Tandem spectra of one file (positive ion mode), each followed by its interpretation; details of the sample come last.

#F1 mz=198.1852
72.0450 (9) (C3H6NO+ loss of C9H18)
83.0860 (63) (C6H11+ loss of C6H13NO)
97.1016 (22) (C7H13+ loss of C5H11NO)
156.1746 (100) (C10H22N+ loss of C2H2O)
198.1851 (36) (precursor)
Interpretation: Composition C12H24NO+; not identified further. Retention 9.4 min.

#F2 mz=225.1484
81.0704 (13) (C6H9+ loss of C7H12O3)
83.0861 (11) (C6H11+ loss of C7H10O3)
95.0859 (11) (C7H11+ loss of C6H10O3)
107.0858 (21) (C8H11+ loss of C5H10O3)
111.0807 (12) (C7H11O+ loss of C6H10O2)
123.1169 (8) (C9H15+ loss of C4H6O3)
151.1117 (21) (C10H15O+ loss of C3H6O2)
169.1222 (100) (C10H17O2+ loss of C3H4O)
207.1362 (16)
225.1463 (26) (precursor)
Interpretation: Composition C13H21O3+; not identified further. Retention 9.4 min.

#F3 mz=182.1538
81.0704 (65) (C6H9+ loss of C5H11NO)
95.0859 (39) (C7H11+ loss of C4H9NO)
98.0604 (26) (C5H8NO+ loss of C6H12)
107.0858 (40) (C8H11+ loss of C3H9NO)
114.0915 (85) (C6H12NO+ loss of C5H8)
123.1169 (100) (C9H15+ loss of C2H5NO)
147.1167 (45) (C11H15+ loss of H2O + NH3)
165.1273 (38) (C11H17O+ loss of NH3)
167.0728 (50)
182.1537 (51) (precursor)
Interpretation: Composition C11H20NO+; not identified further. Retention 9.4 min.

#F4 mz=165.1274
81.0704 (41) (C6H9+ loss of C5H8O)
95.0859 (45) (C7H11+ loss of C4H6O)
105.0702 (34) (C8H9+ loss of C3H8O)
107.0858 (65) (C8H11+ loss of C3H6O)
119.0857 (27) (C9H11+ loss of C2H6O)
121.1013 (49) (C9H13+ loss of C2H4O)
123.0805 (26) (C8H11O+ loss of C3H6)
123.1169 (21) (C9H15+ loss of C2H2O)
147.1167 (43) (C11H15+ loss of H2O)
165.1273 (100) (precursor)
Interpretation: Composition C11H17O+; not identified further. Class: Organooxygen compounds. Co-elutes with F3, which gives this ion as a fragment: possibly formed in the source. Retention 9.4 min.

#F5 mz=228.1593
100.0397 (58) (C4H6NO2+ loss of C8H16O)
107.0859 (48) (C8H11+ loss of C4H11NO3)
109.1015 (41) (C8H13+ loss of C4H9NO3)
114.0916 (60) (C6H12NO+ loss of C6H10O2)
123.1170 (58) (C9H15+ loss of C3H7NO3)
147.1168 (68) (C11H15+ loss of CH7NO3)
164.1434 (40) (C11H18N+ loss of CH2O2 + H2O)
165.1275 (88) (C11H17O+ loss of CH5NO2)
182.1540 (100) (C11H20NO+ loss of CH2O2)
193.1223 (54) (C12H17O2+ loss of H2O + NH3)
Interpretation: Composition C12H22NO3+; not identified further. Retention 9.5 min.

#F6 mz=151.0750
79.0548 (39) (C6H7+ loss of C3H4O2)
81.0704 (35) (C6H9+ loss of C3H2O2)
93.0703 (56) (C7H9+ loss of C2H2O2)
95.0859 (39) (C7H11+ loss of C2O2)
97.0652 (36) (C6H9O+ loss of C3H2O)
107.0858 (100) (C8H11+ loss of CO2)
109.0651 (40) (C7H9O+ loss of C2H2O)
109.1014 (33)
111.0807 (33)
135.1168 (36)
Interpretation: Composition C9H11O2+; not identified further. Retention 9.5 min.

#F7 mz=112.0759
84.0813 (24) (C5H10N+ loss of CO)
94.0656 (12) (C6H8N+ loss of H2O)
95.0496 (19) (C6H7O+ loss of NH3)
97.0526 (2)
112.0760 (100) (precursor)
Interpretation: Composition C6H10NO+; not identified further. Retention 9.5 min.

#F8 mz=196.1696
81.0705 (20) (C6H9+ loss of C6H13NO)
84.0813 (14) (C5H10N+ loss of C7H12O)
95.0496 (15) (C6H7O+ loss of C6H15N)
95.0860 (26) (C7H11+ loss of C5H11NO)
97.1016 (10) (C7H13+ loss of C5H9NO)
109.1015 (22) (C8H13+ loss of C4H9NO)
112.0760 (100) (C6H10NO+ loss of C6H12)
123.1170 (92) (C9H15+ loss of C3H7NO)
151.1481 (66) (C11H19+ loss of CH3NO)
196.1696 (91) (precursor)
Interpretation: Composition C12H22NO+; not identified further. Retention 9.5 min.

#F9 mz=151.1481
71.0862 (6) (C5H11+ loss of C6H8)
81.0705 (26) (C6H9+ loss of C5H10)
95.0860 (100) (C7H11+ loss of C4H8)
109.1015 (92) (C8H13+ loss of C3H6)
123.1170 (7) (C9H15+ loss of C2H4)
151.1481 (33) (precursor)
Interpretation: Composition C11H19+; not identified further. Possibly an in-source product of F8. Retention 9.5 min.

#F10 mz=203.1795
81.0705 (26) (C6H9+ loss of C9H14)
95.0860 (66) (C7H11+ loss of C8H12)
105.0702 (38) (C8H9+ loss of C7H14)
107.0859 (23) (C8H11+ loss of C7H12)
109.1015 (30) (C8H13+ loss of C7H10)
119.0857 (37) (C9H11+ loss of C6H12)
133.1012 (33) (C10H13+ loss of C5H10)
147.1168 (55) (C11H15+ loss of C4H8)
161.1325 (26) (C12H17+ loss of C3H6)
203.1795 (100) (precursor)
Interpretation: The ion is best explained as C15H23+. Retention 9.5 min.

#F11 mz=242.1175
81.0704 (6) (C6H9+ loss of C9H7NO2)
95.0860 (4) (C7H11+ loss of C8H5NO2)
105.0702 (17) (C8H9+ loss of C7H7NO2)
118.0654 (3) (C8H8N+ loss of C7H8O2)
124.0394 (13) (C6H6NO2+ loss of C9H10)
137.1324 (4)
150.0549 (13) (C8H8NO2+ loss of C7H8)
224.1073 (3) (C15H14NO+ loss of H2O)
224.1643 (3)
242.1174 (100) (precursor)
Interpretation: Composition C15H16NO2+; not identified further. Retention 9.6 min.

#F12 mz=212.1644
73.0655 (21) (C4H9O+ loss of C8H13NO)
81.0705 (13) (C6H9+ loss of C6H13NO2)
93.0704 (10) (C7H9+ loss of C5H13NO2)
95.0860 (18) (C7H11+ loss of C5H11NO2)
107.0859 (26) (C8H11+ loss of C4H11NO2)
109.1015 (55) (C8H13+ loss of C4H9NO2)
121.1014 (21) (C9H13+ loss of C3H9NO2)
123.1170 (10) (C9H15+ loss of C3H7NO2)
149.1325 (100) (C11H17+ loss of CH5NO2)
167.1431 (85) (C11H19O+ loss of CH3NO)
Interpretation: Composition C12H22NO2+; not identified further. Retention 9.6 min.

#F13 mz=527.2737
89.0602 (69)
93.0704 (58) (C7H9+)
100.0397 (73) (C4H6NO2+)
121.0651 (100) (C8H9O+)
138.0550 (68) (C7H8NO2+)
144.0291 (98) (C5H6NO4+)
182.0449 (76) (C8H8NO4+)
491.2535 (69) (C29H35N2O5+ loss of 2 H2O)
509.2652 (70) (C29H37N2O6+ loss of H2O)
527.2764 (89) (precursor)
Interpretation: Likely formula C29H38N2O7 ([M+H]+, ion C29H39N2O7+). Retention 9.7 min.
Ranked candidates for C29H38N2O7 [M+H]+: 10-epi-hydroxymaltophilin, CCC1CC2CC3C4CC=CC(=O)NCCC(O)C5NC(=O)C(=C(O)C=CC4CC(=O)C3C2(O)C1C)C5=O: 0.12 | other: 0.88

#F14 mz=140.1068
71.0498 (78) (C4H7O+ loss of C4H7N)
71.0861 (100) (C5H11+ loss of C3H3NO)
81.0704 (36) (C6H9+ loss of C2H5NO)
85.0653 (4) (C5H9O+ loss of C3H5N)
95.0859 (9) (C7H11+ loss of CH3NO)
99.0808 (74) (C6H11O+ loss of C2H3N)
Interpretation: Composition C8H14NO+; not identified further. Retention 9.8 min.

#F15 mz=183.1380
93.0703 (94) (C7H9+ loss of C4H10O2)
95.0860 (70) (C7H11+ loss of C4H8O2)
97.0652 (45) (C6H9O+ loss of C5H10O)
107.0858 (31) (C8H11+ loss of C3H8O2)
121.1013 (58) (C9H13+ loss of C2H6O2)
139.1117 (45) (C9H15O+ loss of C2H4O)
143.0855 (31)
157.1018 (33)
167.1066 (100) (C10H15O2+ loss of CH4)
170.0557 (31)
Interpretation: Composition C11H19O2+; not identified further. Retention 9.9 min.

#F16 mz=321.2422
81.0704 (57) (C6H9+)
93.0703 (34) (C7H9+)
107.0858 (42) (C8H11+)
109.0651 (36) (C7H9O+)
125.0962 (36) (C8H13O+ loss of C12H20O2)
127.1118 (50) (C8H15O+ loss of C12H18O2)
133.1012 (53) (C10H13+ loss of C10H20O3)
151.1117 (100) (C10H15O+ loss of C10H18O2)
193.1586 (40) (C13H21O+ loss of C7H12O2)
221.1535 (42) (C14H21O2+ loss of C6H12O)
Interpretation: Composition C20H33O3+; not identified further. Retention 9.9 min.

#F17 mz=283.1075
169.0758 (8) (C11H9N2+ loss of C5H6O3)
185.0710 (30) (C11H9N2O+ loss of C5H6O2)
206.0838 (8) (C14H10N2+•)
211.0866 (12) (C13H11N2O+ loss of C3H4O2)
222.0787 (28) (C14H10N2O+•)
223.0865 (14) (C14H11N2O+ loss of C2H4O2)
237.1022 (7) (C15H13N2O+ loss of CH2O2)
247.0866 (10) (C16H11N2O+ loss of 2 H2O)
265.0971 (61) (C16H13N2O2+ loss of H2O)
283.1076 (100) (precursor)
Interpretation: Likely formula C16H14N2O3 ([M+H]+, ion C16H15N2O3+). Class: Harmala alkaloids. Retention 9.9 min.
Ranked candidates: 3,4,5-trihydroxy-1-(9H-pyrido[3,4-b]indol-1-yl)pentan-1-one, O=C(CC(O)C(O)CO)c1nccc2c1[nH]c1ccccc12 as [M+H-H2O]+: 0.05 | O=C(CO)CCC(=O)c1nccc2c1[nH]c1ccccc12 as [M+H]+ (in silico): 0.04 | OC12COC(Cc3nccc4c3[nH]c3ccccc34)C1O2 as [M+H]+: 0.04 | other: 0.87

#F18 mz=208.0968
82.0657 (8) (C5H8N+ loss of C6H6O3)
101.0601 (100) (C5H9O2+ loss of C6H5NO)
120.0810 (6) (C8H10N+ loss of C3H4O3)
134.0964 (31) (C9H12N+ loss of C2H2O3)
148.0756 (17) (C9H10NO+ loss of C2H4O2)
148.1117 (8)
152.0705 (8) (C8H10NO2+ loss of C3H4O)
162.0912 (32) (C10H12NO+ loss of CH2O2)
180.1018 (53) (C10H14NO2+ loss of CO)
208.0967 (7) (precursor)
Interpretation: Composition C11H14NO3+; not identified further. Retention 9.9 min.

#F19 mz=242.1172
165.0699 (17) (C13H9+ loss of C2H7NO2)
180.0807 (13) (C13H10N+ loss of C2H6O2)
182.0964 (100) (C13H12N+ loss of C2H4O2)
242.1175 (49) (precursor)
Interpretation: Composition C15H16NO2+; not identified further. Retention 9.9 min.

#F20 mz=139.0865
83.0497 (5) (C5H7O+ loss of C2H4N2)
93.0703 (20)
94.0656 (8) (C6H8N+ loss of CH3NO)
95.0860 (8)
97.0652 (6) (C6H9O+ loss of CH2N2)
109.0763 (6) (C6H9N2+ loss of CH2O)
111.0807 (6)
121.0762 (29) (C7H9N2+ loss of H2O)
121.1011 (5)
139.0865 (100) (precursor)
Interpretation: Composition C7H11N2O+; not identified further. Retention 10.0 min.

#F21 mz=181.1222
79.0548 (34) (C6H7+ loss of C5H10O2)
81.0704 (100) (C6H9+ loss of C5H8O2)
93.0703 (33) (C7H9+ loss of C4H8O2)
95.0859 (77) (C7H11+ loss of C4H6O2)
97.0652 (58) (C6H9O+ loss of C5H8O)
107.0858 (32) (C8H11+ loss of C3H6O2)
109.1014 (72) (C8H13+ loss of C3H4O2)
123.0806 (46) (C8H11O+ loss of C3H6O)
123.1169 (57) (C9H15+ loss of C2H2O2)
137.0961 (35) (C9H13O+ loss of C2H4O)
Interpretation: Composition C11H17O2+; not identified further. Retention 10.0 min.

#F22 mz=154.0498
80.0500 (12) (C5H6N+ loss of C2H2O3)
81.0340 (15) (C5H5O+ loss of C2H3NO2)
98.0604 (6) (C5H8NO+ loss of C2O2)
108.0447 (23) (C6H6NO+ loss of CH2O2)
109.0286 (19) (C6H5O2+ loss of CH3NO)
126.0550 (13) (C6H8NO2+ loss of CO)
136.0392 (7) (C7H6NO2+ loss of H2O)
137.0232 (70) (C7H5O3+ loss of NH3)
152.0341 (8)
154.0497 (100) (precursor)
Interpretation: Composition C7H8NO3+; not identified further. Retention 10.1 min.

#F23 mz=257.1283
144.0442 (8) (C9H6NO+ loss of C6H11NO)
185.1072 (20) (C12H13N2+ loss of C3H4O2)
211.1228 (100) (C14H15N2+ loss of CH2O2)
229.1053 (5)
239.1177 (20) (C15H15N2O+ loss of H2O)
257.1281 (69) (precursor)
Interpretation: Composition C15H17N2O2+; not identified further. Retention 10.3 min.

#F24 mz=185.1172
81.0704 (30) (C6H9+ loss of C4H8O3)
83.0133 (59) (C4H3O2+ loss of C6H14O)
93.0703 (33) (C7H9+ loss of C3H8O3)
101.0237 (31) (C4H5O3+ loss of C6H12)
121.1013 (31) (C9H13+ loss of CH2O2 + H2O)
125.0598 (19) (C7H9O2+ loss of C3H8O)
139.1117 (74) (C9H15O+ loss of CH2O2)
149.0960 (18) (C10H13O+ loss of 2 H2O)
167.1066 (100) (C10H15O2+ loss of H2O)
185.1168 (22) (precursor)
Interpretation: Likely formula C10H16O3 ([M+H]+, ion C10H17O3+). Retention 10.3 min.

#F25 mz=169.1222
71.0862 (100) (C5H11+ loss of C5H6O2)
81.0705 (12) (C6H9+ loss of C4H8O2)
95.0860 (7) (C7H11+ loss of C3H6O2)
99.0809 (72) (C6H11O+ loss of C4H6O)
109.1016 (6) (C8H13+ loss of C2H4O2)
123.1170 (6) (C9H15+ loss of CH2O2)
169.1219 (5) (precursor)
Interpretation: Likely formula C10H16O2 ([M+H]+, ion C10H17O2+). Retention 10.3 min.

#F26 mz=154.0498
80.0501 (11) (C5H6N+ loss of C2H2O3)
81.0341 (12) (C5H5O+ loss of C2H3NO2)
98.0604 (3) (C5H8NO+ loss of C2O2)
108.0447 (22) (C6H6NO+ loss of CH2O2)
109.0287 (17) (C6H5O2+ loss of CH3NO)
126.0551 (12) (C6H8NO2+ loss of CO)
136.0393 (6) (C7H6NO2+ loss of H2O)
137.0233 (68) (C7H5O3+ loss of NH3)
152.0343 (8)
154.0498 (100) (precursor)
Interpretation: Likely formula C7H7NO3 ([M+H]+, ion C7H8NO3+). Retention 10.5 min.

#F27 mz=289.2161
81.0704 (99) (C6H9+)
93.0703 (70) (C7H9+ loss of C12H20O2)
95.0859 (79) (C7H11+ loss of C12H18O2)
105.0702 (85) (C8H9+ loss of C11H20O2)
107.0858 (71) (C8H11+ loss of C11H18O2)
119.0857 (68) (C9H11+ loss of C10H18O2)
133.1012 (84) (C10H13+ loss of C9H16O2)
147.1167 (57) (C11H15+ loss of C8H14O2)
158.0600 (56)
289.2152 (100) (precursor)
Interpretation: Composition C19H29O2+; not identified further. Retention 10.5 min.

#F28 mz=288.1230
101.0601 (71) (C5H9O2+ loss of C11H9NO2)
159.0678 (7)
160.0756 (11) (C10H10NO+ loss of C6H8O3)
162.0549 (6) (C9H8NO2+ loss of C7H10O2)
200.1069 (4) (C13H14NO+ loss of C3H4O3)
228.1018 (57) (C14H14NO2+ loss of C2H4O2)
260.1280 (100) (C15H18NO3+ loss of CO)
288.1223 (23) (precursor)
Interpretation: Composition C16H18NO4+; not identified further. Retention 10.6 min.

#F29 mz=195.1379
71.0498 (8) (C4H7O+ loss of C8H12O)
72.0814 (8)
81.0704 (64) (C6H9+ loss of C6H10O2)
83.0860 (28) (C6H11+ loss of C6H8O2)
95.0859 (100) (C7H11+ loss of C5H8O2)
97.1016 (24) (C7H13+ loss of C5H6O2)
109.1015 (51) (C8H13+ loss of C4H6O2)
123.1169 (59) (C9H15+ loss of C3H4O2)
168.0780 (11)
179.1793 (8)
Interpretation: Composition C12H19O2+; not identified further. Retention 10.8 min.

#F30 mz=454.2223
107.0859 (77) (C8H11+)
131.0857 (24) (C10H11+)
152.0343 (28) (C7H6NO3+)
159.1168 (100) (C12H15+)
169.1011 (22) (C13H13+)
172.0882 (83) (C12H12O+•)
187.1117 (67) (C13H15O+)
376.1906 (30) (C24H26NO3+ loss of C2H6O3)
404.1853 (54) (C25H26NO4+ loss of CH6O2)
422.1962 (58) (C25H28NO5+ loss of CH4O)
Interpretation: Composition C26H32NO6+; not identified further. Retention 10.8 min.

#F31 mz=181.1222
79.0548 (46) (C6H7+ loss of C5H10O2)
81.0704 (39) (C6H9+ loss of C5H8O2)
93.0703 (59) (C7H9+ loss of C4H8O2)
95.0859 (43) (C7H11+ loss of C4H6O2)
97.0652 (47) (C6H9O+ loss of C5H8O)
107.0858 (97) (C8H11+ loss of C3H6O2)
125.0598 (100) (C7H9O2+ loss of C4H8)
135.1168 (48) (C10H15+ loss of CH2O2)
139.0753 (40) (C8H11O2+ loss of C3H6)
181.1219 (94) (precursor)
Interpretation: Likely formula C11H16O2 ([M+H]+, ion C11H17O2+). Retention 10.9 min.

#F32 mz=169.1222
81.0704 (26) (C6H9+ loss of C4H8O2)
95.0860 (11) (C7H11+ loss of C3H6O2)
109.0651 (4) (C7H9O+ loss of C3H8O)
109.1015 (9) (C8H13+ loss of C2H4O2)
123.1170 (100) (C9H15+ loss of CH2O2)
151.1117 (5) (C10H15O+ loss of H2O)
169.1215 (9) (precursor)
Interpretation: Likely formula C10H16O2 ([M+H]+, ion C10H17O2+). Retention 10.9 min.
Ranked candidates for C10H16O2 [M+H]+: Chrysanthemic acid, CC(C)=CC1C(C(=O)O)C1(C)C: 0.07 | CC1COC(=O)C2C(C)CCC12: 0.07 | other: 0.86

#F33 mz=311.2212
71.0862 (35) (C5H11+)
81.0704 (44) (C6H9+)
95.0859 (47) (C7H11+)
99.0808 (39) (C6H11O+)
133.1012 (100) (C10H13+ loss of C8H18O4)
167.1066 (65) (C10H15O2+ loss of C8H16O2)
229.1950 (41) (C17H25+ loss of CH6O4)
247.2054 (38) (C17H27O+ loss of CH2O2 + H2O)
275.2003 (65) (C18H27O2+ loss of 2 H2O)
293.2110 (58) (C18H29O3+ loss of H2O)
Interpretation: Composition C18H31O4+; not identified further. Retention 11.0 min.

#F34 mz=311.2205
81.0705 (55) (C6H9+)
93.0704 (41) (C7H9+)
95.0860 (53) (C7H11+)
105.0703 (57) (C8H9+)
109.1016 (43) (C8H13+)
111.0808 (100) (C7H11O+)
121.1014 (34) (C9H13+ loss of C9H18O4)
275.2005 (48) (C18H27O2+ loss of 2 H2O)
293.2112 (54) (C18H29O3+ loss of H2O)
311.2213 (38) (precursor)
Interpretation: Composition C18H31O4+; not identified further. Retention 11.5 min.

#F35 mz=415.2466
91.0546 (10) (C7H7+)
93.0703 (11) (C7H9+)
95.0496 (17) (C6H7O+)
95.0860 (12) (C7H11+)
105.0702 (14) (C8H9+)
107.0859 (14) (C8H11+)
109.0651 (12) (C7H9O+)
119.0857 (100) (C9H11+)
133.1012 (15) (C10H13+)
161.0960 (26) (C11H13O+)
Interpretation: Composition C25H35O5+; not identified further. Retention 11.6 min.

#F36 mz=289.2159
81.0705 (61) (C6H9+)
93.0704 (45) (C7H9+ loss of C12H20O2)
105.0702 (52) (C8H9+ loss of C11H20O2)
107.0859 (40) (C8H11+ loss of C11H18O2)
119.0858 (42) (C9H11+ loss of C10H18O2)
133.1013 (43) (C10H13+ loss of C9H16O2)
149.1326 (41) (C11H17+ loss of C8H12O2)
187.1481 (47) (C14H19+ loss of C5H10O2)
271.2056 (81) (C19H27O+ loss of H2O)
289.2171 (100) (precursor)
Interpretation: Composition C19H29O2+; not identified further. Retention 11.7 min.

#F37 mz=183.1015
81.0341 (12) (C5H5O+ loss of C5H10O2)
81.0704 (10) (C6H9+ loss of C4H6O3)
95.0860 (9) (C7H11+ loss of C3H4O3)
109.0287 (5) (C6H5O2+ loss of C4H10O)
109.1015 (8) (C8H13+ loss of C2H2O3)
165.0910 (100) (C10H13O2+ loss of H2O)
183.1019 (51) (precursor)
Interpretation: Likely formula C10H14O3 ([M+H]+, ion C10H15O3+). Retention 11.7 min.

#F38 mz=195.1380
70.0658 (10)
72.0815 (17)
81.0705 (100) (C6H9+ loss of C6H10O2)
83.0861 (13) (C6H11+ loss of C6H8O2)
85.0654 (11) (C5H9O+ loss of C7H10O)
95.0860 (33) (C7H11+ loss of C5H8O2)
109.1016 (24) (C8H13+ loss of C4H6O2)
123.1170 (78) (C9H15+ loss of C3H4O2)
141.0911 (15) (C8H13O2+ loss of C4H6)
168.0782 (16)
Interpretation: Composition C12H19O2+; not identified further. Retention 11.7 min.

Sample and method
Sample origin: Streptomyces scabies
Mass spectrometer: Q Exactive
Genotype: knockout
Medium: MYM
Extract: methanol
Dataset: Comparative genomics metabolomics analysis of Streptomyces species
